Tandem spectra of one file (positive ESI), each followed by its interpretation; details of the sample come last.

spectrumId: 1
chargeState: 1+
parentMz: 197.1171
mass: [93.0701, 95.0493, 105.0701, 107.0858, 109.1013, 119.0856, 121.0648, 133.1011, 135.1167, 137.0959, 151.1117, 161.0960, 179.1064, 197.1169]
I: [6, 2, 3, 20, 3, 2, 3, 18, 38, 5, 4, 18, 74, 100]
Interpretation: Loliolide, C11H16O3, [M+H]+, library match (level 2). SMILES CC1(C)CC(O)CC2(C)OC(=O)C=C12. Class: Organoheterocyclic compounds / Benzofurans. RT 248 s.
Peak formulas, by exact mass: m/z 197.1169 C11H17O3+ (precursor); m/z 179.1064 C11H15O2+ loss of H2O; m/z 161.0960 C11H13O+ loss of 2 H2O; m/z 151.1117 C10H15O+ loss of CH2O2; m/z 137.0959 C9H13O+ loss of C2H4O2; m/z 135.1167 C10H15+ loss of CH2O3; m/z 133.1011 C10H13+ loss of CH2O2 + H2O; m/z 121.0648 C8H9O+ loss of C3H8O2; m/z 119.0856 C9H11+ loss of C2H6O3; m/z 109.1013 C8H13+ loss of C3H4O3; m/z 107.0858 C8H11+ loss of C3H6O3; m/z 105.0701 C8H9+ loss of C3H8O3; m/z 95.0493 C6H7O+; m/z 93.0701 C7H9+

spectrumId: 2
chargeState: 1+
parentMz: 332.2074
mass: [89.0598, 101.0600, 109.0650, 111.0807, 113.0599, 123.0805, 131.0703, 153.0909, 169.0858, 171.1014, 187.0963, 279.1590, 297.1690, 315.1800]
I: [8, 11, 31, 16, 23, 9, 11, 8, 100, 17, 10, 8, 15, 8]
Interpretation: Ion formula C16H30NO6+; adduct and structure open. Estimated probability 0.98. RT 249 s.
Peak formulas, by exact mass: m/z 315.1800 C16H27O6+ loss of NH3; m/z 297.1690 C16H25O5+ loss of H2O + NH3; m/z 279.1590 C16H23O4+ loss of 2 H2O + NH3; m/z 187.0963 C9H15O4+; m/z 171.1014 C9H15O3+; m/z 169.0858 C9H13O3+; m/z 153.0909 C9H13O2+; m/z 131.0703 C6H11O3+; m/z 123.0805 C8H11O+; m/z 113.0599 C6H9O2+; m/z 111.0807 C7H11O+; m/z 109.0650 C7H9O+; m/z 101.0600 C5H9O2+; m/z 89.0598 C4H9O2+

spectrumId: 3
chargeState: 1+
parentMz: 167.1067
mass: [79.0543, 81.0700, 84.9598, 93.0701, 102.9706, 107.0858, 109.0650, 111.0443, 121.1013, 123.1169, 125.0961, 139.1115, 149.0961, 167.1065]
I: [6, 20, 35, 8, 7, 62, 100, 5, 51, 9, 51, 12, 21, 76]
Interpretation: Ion formula C10H15O2+; adduct and structure open. Estimated probability 1.00. RT 250 s.
Peak formulas, by exact mass: m/z 167.1065 C10H15O2+ (precursor); m/z 149.0961 C10H13O+ loss of H2O; m/z 139.1115 C9H15O+ loss of CO; m/z 125.0961 C8H13O+ loss of C2H2O; m/z 123.1169 C9H15+ loss of CO2; m/z 121.1013 C9H13+ loss of CH2O2; m/z 111.0443 C6H7O2+ loss of C4H8; m/z 109.0650 C7H9O+ loss of C3H6O; m/z 107.0858 C8H11+ loss of C2H4O2; m/z 93.0701 C7H9+ loss of C3H6O2; m/z 81.0700 C6H9+ loss of C4H6O2; m/z 79.0543 C6H7+ loss of C4H8O2

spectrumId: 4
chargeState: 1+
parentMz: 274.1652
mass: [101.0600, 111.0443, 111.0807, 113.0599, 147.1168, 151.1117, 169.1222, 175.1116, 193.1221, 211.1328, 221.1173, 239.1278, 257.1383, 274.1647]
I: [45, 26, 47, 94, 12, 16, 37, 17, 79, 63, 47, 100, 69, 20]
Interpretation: C13H24NO5+; most likely C13H20O5 as [M+NH4]+. No structure assigned. Estimated probability 0.99. RT 251 s.
Peak formulas, by exact mass: m/z 274.1647 C13H24NO5+ (precursor); m/z 257.1383 C13H21O5+ loss of NH3; m/z 239.1278 C13H19O4+ loss of H2O + NH3; m/z 221.1173 C13H17O3+ loss of 2 H2O + NH3; m/z 211.1328 C12H19O3+ loss of CH5NO2; m/z 193.1221 C12H17O2+ loss of CH7NO3; m/z 175.1116 C12H15O+ loss of CH9NO4; m/z 169.1222 C10H17O2+; m/z 151.1117 C10H15O+; m/z 147.1168 C11H15+; m/z 113.0599 C6H9O2+; m/z 111.0807 C7H11O+; m/z 111.0443 C6H7O2+; m/z 101.0600 C5H9O2+
Possible structures for C13H20O5 [M+NH4]+ (probability): CC1CC(C)(C2OC(=O)C(C)C(O)C2C)OC1=O: 0.37; CC(=O)C1(C)CC2(O)CC(C)(C(C)=O)OC2(C)O1: 0.08; not listed: 0.55

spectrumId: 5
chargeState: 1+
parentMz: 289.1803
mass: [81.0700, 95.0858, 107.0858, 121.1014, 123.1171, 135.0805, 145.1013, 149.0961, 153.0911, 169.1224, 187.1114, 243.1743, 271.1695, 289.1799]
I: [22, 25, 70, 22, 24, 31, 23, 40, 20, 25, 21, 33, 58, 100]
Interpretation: Ion formula C18H25O3+; adduct and structure open. Estimated probability 0.99. RT 254 s.
Peak formulas, by exact mass: m/z 289.1799 C18H25O3+ (precursor); m/z 271.1695 C18H23O2+ loss of H2O; m/z 243.1743 C17H23O+ loss of CH2O2; m/z 187.1114 C13H15O+; m/z 169.1224 C10H17O2+; m/z 153.0911 C9H13O2+; m/z 149.0961 C10H13O+; m/z 145.1013 C11H13+; m/z 135.0805 C9H11O+; m/z 123.1171 C9H15+; m/z 121.1014 C9H13+; m/z 107.0858 C8H11+; m/z 95.0858 C7H11+; m/z 81.0700 C6H9+

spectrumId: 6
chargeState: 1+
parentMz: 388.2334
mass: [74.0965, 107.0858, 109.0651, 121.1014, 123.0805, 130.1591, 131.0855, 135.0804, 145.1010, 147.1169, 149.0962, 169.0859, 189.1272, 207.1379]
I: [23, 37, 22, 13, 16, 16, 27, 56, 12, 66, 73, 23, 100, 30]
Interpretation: Ion formula C19H34NO7+; adduct and structure open. Estimated probability 1.00. RT 255 s.
Peak formulas, by exact mass: m/z 207.1379 C13H19O2+; m/z 189.1272 C13H17O+; m/z 169.0859 C9H13O3+; m/z 149.0962 C10H13O+; m/z 147.1169 C11H15+; m/z 145.1010 C11H13+; m/z 135.0804 C9H11O+; m/z 131.0855 C10H11+; m/z 123.0805 C8H11O+; m/z 121.1014 C9H13+; m/z 109.0651 C7H9O+; m/z 107.0858 C8H11+

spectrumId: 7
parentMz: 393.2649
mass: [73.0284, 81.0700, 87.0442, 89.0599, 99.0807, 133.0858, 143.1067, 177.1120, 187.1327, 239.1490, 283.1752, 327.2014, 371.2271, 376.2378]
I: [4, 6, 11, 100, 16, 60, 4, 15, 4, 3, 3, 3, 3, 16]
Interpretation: Unassigned. RT 255 s.

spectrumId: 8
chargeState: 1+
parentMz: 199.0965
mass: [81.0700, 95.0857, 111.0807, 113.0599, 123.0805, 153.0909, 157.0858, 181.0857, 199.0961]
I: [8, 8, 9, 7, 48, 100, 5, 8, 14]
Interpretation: Ion formula C10H15O4+; adduct and structure open. Estimated probability 0.97. RT 255 s.
Peak formulas, by exact mass: m/z 199.0961 C10H15O4+ (precursor); m/z 181.0857 C10H13O3+ loss of H2O; m/z 157.0858 C8H13O3+ loss of C2H2O; m/z 153.0909 C9H13O2+ loss of CH2O2; m/z 123.0805 C8H11O+ loss of C2H4O3; m/z 113.0599 C6H9O2+ loss of C4H6O2; m/z 111.0807 C7H11O+ loss of C3H4O3; m/z 95.0857 C7H11+; m/z 81.0700 C6H9+

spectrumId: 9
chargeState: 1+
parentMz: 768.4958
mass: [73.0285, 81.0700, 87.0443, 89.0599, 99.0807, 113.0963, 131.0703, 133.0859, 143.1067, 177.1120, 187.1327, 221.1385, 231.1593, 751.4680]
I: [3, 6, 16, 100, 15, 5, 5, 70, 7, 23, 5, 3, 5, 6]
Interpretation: C34H74NO17+; most likely C34H70O17 as [M+NH4]+. No structure assigned. Likely class: Organooxygen compounds. Estimated probability 0.92. RT 256 s.
Peak formulas, by exact mass: m/z 751.4680 C34H71O17+ loss of NH3; m/z 231.1593 C12H23O4+; m/z 187.1327 C10H19O3+; m/z 177.1120 C8H17O4+; m/z 143.1067 C8H15O2+; m/z 133.0859 C6H13O3+; m/z 131.0703 C6H11O3+; m/z 113.0963 C7H13O+; m/z 99.0807 C6H11O+; m/z 89.0599 C4H9O2+; m/z 87.0443 C4H7O2+; m/z 81.0700 C6H9+
Possible structures for C34H70O17 [M+NH4]+ (probability): CCC(CO)(COCCOCCOCCOCCOCCOCCOCCO)COCCOCCOCCOCCOCCOCCOCCO (in silico): 0.07; CCC(COCCOCCOCCOCCO)(COCCOCCOCCOCCOCCO)COCCOCCOCCOCCOCCO (in silico): 0.04; not listed: 0.89

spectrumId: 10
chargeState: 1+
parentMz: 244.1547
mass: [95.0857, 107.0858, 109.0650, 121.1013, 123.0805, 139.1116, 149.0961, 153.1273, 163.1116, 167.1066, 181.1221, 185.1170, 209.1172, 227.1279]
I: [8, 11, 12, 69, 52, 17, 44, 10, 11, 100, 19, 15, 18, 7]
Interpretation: Ion formula C12H22NO4+; adduct and structure open. Estimated probability 1.00. RT 257 s.
Peak formulas, by exact mass: m/z 227.1279 C12H19O4+ loss of NH3; m/z 209.1172 C12H17O3+ loss of H2O + NH3; m/z 185.1170 C10H17O3+ loss of C2H5NO; m/z 181.1221 C11H17O2+ loss of CH5NO2; m/z 167.1066 C10H15O2+ loss of C2H7NO2; m/z 163.1116 C11H15O+ loss of CH7NO3; m/z 153.1273 C10H17O+ loss of C2H5NO3; m/z 149.0961 C10H13O+ loss of C2H9NO3; m/z 139.1116 C9H15O+; m/z 123.0805 C8H11O+; m/z 121.1013 C9H13+; m/z 109.0650 C7H9O+; m/z 107.0858 C8H11+; m/z 95.0857 C7H11+

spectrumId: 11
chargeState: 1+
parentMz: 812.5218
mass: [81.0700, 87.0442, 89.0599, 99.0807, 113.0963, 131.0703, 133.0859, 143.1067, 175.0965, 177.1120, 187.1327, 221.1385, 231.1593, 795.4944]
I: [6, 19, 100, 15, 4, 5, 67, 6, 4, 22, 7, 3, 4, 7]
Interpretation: C36H78NO18+; most likely C36H74O18 as [M+NH4]+. No structure assigned. Likely class: Organooxygen compounds. Estimated probability 0.91. RT 258 s.
Peak formulas, by exact mass: m/z 795.4944 C36H75O18+ loss of NH3; m/z 187.1327 C10H19O3+; m/z 177.1120 C8H17O4+; m/z 143.1067 C8H15O2+; m/z 133.0859 C6H13O3+; m/z 131.0703 C6H11O3+; m/z 99.0807 C6H11O+; m/z 89.0599 C4H9O2+; m/z 87.0442 C4H7O2+; m/z 81.0700 C6H9+
Possible structures for C36H74O18 [M+NH4]+ (probability): CCC(COCCOCCOCCOCCOCCO)(COCCOCCOCCOCCOCCO)COCCOCCOCCOCCOCCO: 0.30; CCC(COCCOCCOCCOCCO)(COCCOCCOCCOCCO)COCCOCCOCCOCCOCCOCCOCCO (in silico): 0.05; CCC(CO)(COCCOCCOCCOCCOCCOCCOCCO)COCCOCCOCCOCCOCCOCCOCCOCCO (in silico): 0.04; not listed: 0.61

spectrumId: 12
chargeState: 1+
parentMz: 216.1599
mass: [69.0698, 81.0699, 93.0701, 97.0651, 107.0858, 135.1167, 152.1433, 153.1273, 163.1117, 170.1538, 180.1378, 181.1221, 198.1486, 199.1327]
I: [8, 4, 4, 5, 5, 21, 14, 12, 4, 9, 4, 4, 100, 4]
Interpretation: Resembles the [M+H]+ spectrum of a known compound (CCCC(C)CC(CN)CC(=O)O, m/z 188.1645); the precursor differs by +CO. Likely C11H21NO3, observed as [M+H]+. The formula is firmer than the structure. RT 262 s.
Peak formulas, by exact mass: m/z 199.1327 C11H19O3+ loss of NH3; m/z 198.1486 C11H20NO2+ loss of H2O; m/z 181.1221 C11H17O2+ loss of H2O + NH3; m/z 180.1378 C11H18NO+ loss of 2 H2O; m/z 170.1538 C10H20NO+ loss of CH2O2; m/z 163.1117 C11H15O+ loss of 2 H2O + NH3; m/z 153.1273 C10H17O+ loss of CH5NO2; m/z 152.1433 C10H18N+ loss of CH2O2 + H2O; m/z 135.1167 C10H15+ loss of CH7NO3; m/z 107.0858 C8H11+; m/z 97.0651 C6H9O+; m/z 93.0701 C7H9+; m/z 81.0699 C6H9+; m/z 69.0698 C5H9+

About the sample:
Source given for the study: Cyanobacteria
Instrument: Q Exactive
Study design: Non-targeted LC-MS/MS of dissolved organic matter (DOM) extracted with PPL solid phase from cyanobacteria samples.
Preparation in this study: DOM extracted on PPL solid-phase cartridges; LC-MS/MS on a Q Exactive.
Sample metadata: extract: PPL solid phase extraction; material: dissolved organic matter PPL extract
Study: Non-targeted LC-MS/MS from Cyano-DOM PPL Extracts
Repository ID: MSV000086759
